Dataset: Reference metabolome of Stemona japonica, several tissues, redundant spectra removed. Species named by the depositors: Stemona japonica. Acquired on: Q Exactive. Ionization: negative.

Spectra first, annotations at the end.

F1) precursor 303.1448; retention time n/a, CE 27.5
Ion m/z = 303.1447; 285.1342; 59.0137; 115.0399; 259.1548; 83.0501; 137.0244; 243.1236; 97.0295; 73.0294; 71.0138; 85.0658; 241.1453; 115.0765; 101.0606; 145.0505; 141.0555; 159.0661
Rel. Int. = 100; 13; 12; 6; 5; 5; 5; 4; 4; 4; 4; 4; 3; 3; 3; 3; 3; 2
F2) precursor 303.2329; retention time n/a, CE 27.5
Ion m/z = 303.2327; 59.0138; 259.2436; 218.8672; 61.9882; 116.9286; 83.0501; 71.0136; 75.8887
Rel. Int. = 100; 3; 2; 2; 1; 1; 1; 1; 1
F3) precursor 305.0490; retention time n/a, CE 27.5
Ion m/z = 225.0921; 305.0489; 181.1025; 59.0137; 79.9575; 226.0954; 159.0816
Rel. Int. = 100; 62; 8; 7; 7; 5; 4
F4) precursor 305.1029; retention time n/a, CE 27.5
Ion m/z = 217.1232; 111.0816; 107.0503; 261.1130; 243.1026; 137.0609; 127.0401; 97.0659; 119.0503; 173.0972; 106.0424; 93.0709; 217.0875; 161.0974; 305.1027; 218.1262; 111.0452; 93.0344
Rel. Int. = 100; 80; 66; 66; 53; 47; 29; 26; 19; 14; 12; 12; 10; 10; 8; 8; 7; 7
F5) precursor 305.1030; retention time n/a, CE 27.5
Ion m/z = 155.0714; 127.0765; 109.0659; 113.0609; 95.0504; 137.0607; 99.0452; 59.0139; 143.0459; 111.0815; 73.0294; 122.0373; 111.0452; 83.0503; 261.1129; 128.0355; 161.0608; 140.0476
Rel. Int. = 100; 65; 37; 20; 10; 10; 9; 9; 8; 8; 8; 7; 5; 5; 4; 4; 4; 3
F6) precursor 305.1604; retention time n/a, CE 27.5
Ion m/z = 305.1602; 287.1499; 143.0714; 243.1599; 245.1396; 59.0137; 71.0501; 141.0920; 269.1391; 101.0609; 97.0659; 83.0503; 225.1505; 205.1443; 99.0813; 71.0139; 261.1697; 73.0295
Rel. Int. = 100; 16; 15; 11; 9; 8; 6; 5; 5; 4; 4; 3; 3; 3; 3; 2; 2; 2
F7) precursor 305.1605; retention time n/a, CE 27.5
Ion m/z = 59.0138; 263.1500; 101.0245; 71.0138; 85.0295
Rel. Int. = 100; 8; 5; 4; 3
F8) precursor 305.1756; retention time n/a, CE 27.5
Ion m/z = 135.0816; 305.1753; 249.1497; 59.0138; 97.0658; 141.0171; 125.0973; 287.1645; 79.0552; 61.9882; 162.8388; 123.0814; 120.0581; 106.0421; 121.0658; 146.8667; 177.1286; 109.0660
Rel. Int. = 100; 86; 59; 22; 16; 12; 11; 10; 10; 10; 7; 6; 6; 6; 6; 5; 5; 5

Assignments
F1 (303.1448): Ion formula C14H23O7-; adduct and structure open.
Assigned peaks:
m/z 303.1447 C14H23O7- precursor
m/z 285.1342 C14H21O6- loss of H2O
m/z 259.1548 C13H23O5- loss of CO2
m/z 243.1236 C12H19O5- loss of C2H4O2
m/z 241.1453 C13H21O4- loss of CH2O3
m/z 159.0661 C7H11O4-
m/z 145.0505 C6H9O4-
m/z 141.0555 C7H9O3-
m/z 137.0244 C7H5O3-
m/z 115.0765 C6H11O2-
m/z 115.0399 C5H7O3-
m/z 101.0606 C5H9O2-
m/z 97.0295 C5H5O2-
m/z 85.0658 C5H9O-
m/z 83.0501 C5H7O-
m/z 73.0294 C3H5O2-
m/z 71.0138 C3H3O2-
m/z 59.0137 C2H3O2-
F2 (303.2329): Ion formula C20H31O2-; adduct and structure open.
Assigned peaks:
m/z 303.2327 C20H31O2- precursor
m/z 259.2436 C19H31- loss of CO2
m/z 83.0501 C5H7O-
m/z 71.0136 C3H3O2-
m/z 59.0138 C2H3O2-
F3 (305.0490): C15H13O5S-; most likely C15H14O5S as [M-H]-. No structure assigned.
Assigned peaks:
m/z 305.0489 C15H13O5S- precursor
m/z 225.0921 C15H13O2- loss of SO3
m/z 181.1025 C14H13-
m/z 159.0816 C11H11O-
m/z 59.0137 C2H3O2-
F4 (305.1029): C16H17O6-; most likely C16H18O6 as [M-H]-. No structure assigned.
Assigned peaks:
m/z 305.1027 C16H17O6- precursor
m/z 261.1130 C15H17O4- loss of CO2
m/z 243.1026 C15H15O3- loss of CH2O3
m/z 217.1232 C14H17O2- loss of C2O4
m/z 217.0875 C13H13O3- loss of C3H4O3
m/z 173.0972 C12H13O-
m/z 161.0974 C11H13O-
m/z 137.0609 C8H9O2-
m/z 127.0401 C6H7O3-
m/z 119.0503 C8H7O-
m/z 111.0816 C7H11O-
m/z 111.0452 C6H7O2-
m/z 107.0503 C7H7O-
m/z 106.0424 C7H6O-•
m/z 97.0659 C6H9O-
m/z 93.0709 C7H9-
m/z 93.0344 C6H5O-
F5 (305.1030): C16H17O6-; most likely C16H18O6 as [M-H]-. No structure assigned.
Assigned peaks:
m/z 261.1129 C15H17O4- loss of CO2
m/z 155.0714 C8H11O3-
m/z 137.0607 C8H9O2-
m/z 127.0765 C7H11O2-
m/z 113.0609 C6H9O2-
m/z 111.0815 C7H11O-
m/z 111.0452 C6H7O2-
m/z 109.0659 C7H9O-
m/z 99.0452 C5H7O2-
m/z 95.0504 C6H7O-
m/z 83.0503 C5H7O-
m/z 73.0294 C3H5O2-
m/z 59.0139 C2H3O2-
F6 (305.1604): Ion formula C14H25O7-; adduct and structure open.
Assigned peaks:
m/z 305.1602 C14H25O7- precursor
m/z 287.1499 C14H23O6- loss of H2O
m/z 269.1391 C14H21O5- loss of 2 H2O
m/z 245.1396 C12H21O5- loss of C2H4O2
m/z 243.1599 C13H23O4- loss of CH2O3
m/z 225.1505 C13H21O3- loss of CH4O4
m/z 205.1443 C10H21O4-
m/z 143.0714 C7H11O3-
m/z 141.0920 C8H13O2-
m/z 101.0609 C5H9O2-
m/z 99.0813 C6H11O-
m/z 97.0659 C6H9O-
m/z 83.0503 C5H7O-
m/z 73.0295 C3H5O2-
m/z 71.0501 C4H7O-
m/z 71.0139 C3H3O2-
m/z 59.0137 C2H3O2-
F7 (305.1605): Ion formula C14H25O7-; adduct and structure open.
Assigned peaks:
m/z 263.1500 C12H23O6- loss of C2H2O
m/z 101.0245 C4H5O3-
m/z 71.0138 C3H3O2-
m/z 59.0138 C2H3O2-
F8 (305.1756): C18H25O4-; most likely C18H26O4 as [M-H]-. No structure assigned.
Assigned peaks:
m/z 305.1753 C18H25O4- precursor
m/z 287.1645 C18H23O3- loss of H2O
m/z 249.1497 C15H21O3- loss of C3H4O
m/z 177.1286 C12H17O-
m/z 135.0816 C9H11O-
m/z 125.0973 C8H13O-
m/z 123.0814 C8H11O-
m/z 121.0658 C8H9O-
m/z 109.0660 C7H9O-
m/z 97.0658 C6H9O-
m/z 79.0552 C6H7-
m/z 59.0138 C2H3O2-
